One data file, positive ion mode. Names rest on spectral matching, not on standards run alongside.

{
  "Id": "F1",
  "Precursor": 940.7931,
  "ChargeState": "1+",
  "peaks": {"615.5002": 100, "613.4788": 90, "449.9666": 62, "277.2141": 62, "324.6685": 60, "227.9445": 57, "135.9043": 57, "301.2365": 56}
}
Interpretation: Not annotated. RT = 23.6 min CE 25.

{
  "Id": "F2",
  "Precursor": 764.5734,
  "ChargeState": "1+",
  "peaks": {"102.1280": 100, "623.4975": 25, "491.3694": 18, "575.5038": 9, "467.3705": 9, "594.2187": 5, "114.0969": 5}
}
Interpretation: Unassigned. RT = 23.6 min CE 25.

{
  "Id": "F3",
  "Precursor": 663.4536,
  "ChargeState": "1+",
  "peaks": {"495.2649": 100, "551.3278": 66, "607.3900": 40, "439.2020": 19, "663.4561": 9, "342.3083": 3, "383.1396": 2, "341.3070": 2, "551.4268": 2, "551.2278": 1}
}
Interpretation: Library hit: Tris(2,4-di-tert-butylphenyl)phosphate; C42H63O4P; [M+H]+; CC(C)(C)c1ccc(OP(=O)(Oc2ccc(C(C)(C)C)cc2C(C)(C)C)Oc2ccc(C(C)(C)C)cc2C(C)(C)C)c(C(C)(C)C)c1. Belongs to Organic acids and derivatives / Organic phosphoric acids and derivatives. RT = 23.6 min CE 25.
Peak formulas, by exact mass: m/z 495.2649 C30H40O4P+; m/z 551.3278 C34H48O4P+; m/z 607.3900 C38H56O4P+; m/z 663.4561 precursor

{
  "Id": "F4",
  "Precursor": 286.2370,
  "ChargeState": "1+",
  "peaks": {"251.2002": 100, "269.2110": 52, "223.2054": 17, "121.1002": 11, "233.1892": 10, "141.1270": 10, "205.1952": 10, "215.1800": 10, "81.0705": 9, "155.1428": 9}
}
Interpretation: Ion C16H32NO3+, likely [M+NH4]+ of C16H28O3; structure open. Estimated probability 0.86. RT = 23.5 min CE 25.
Peak formulas, by exact mass: m/z 81.0705 C6H9+; m/z 141.1270 C9H17O+; m/z 155.1428 C10H19O+; m/z 205.1952 C15H25+; m/z 215.1800 C16H23+; m/z 223.2054 C15H27O+; m/z 251.2002 C16H27O2+; m/z 269.2110 C16H29O3+

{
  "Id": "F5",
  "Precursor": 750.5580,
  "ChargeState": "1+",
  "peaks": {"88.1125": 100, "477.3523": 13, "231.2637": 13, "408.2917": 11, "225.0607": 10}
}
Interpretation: Unknown. RT = 23.6 min CE 25.

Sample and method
Organism: Mus musculus
MS platform: Thermo Q Exactive Plus Orbitrap
Sample: material: liver; genotype: wild type; treatment: 24 h fasting, no NAC; method: positive mode, reversed phase C18; chromatography: Reversed phase; ACQUITY UPLC CSH C18 (100 x 2.1mm,1.7um)
Dataset: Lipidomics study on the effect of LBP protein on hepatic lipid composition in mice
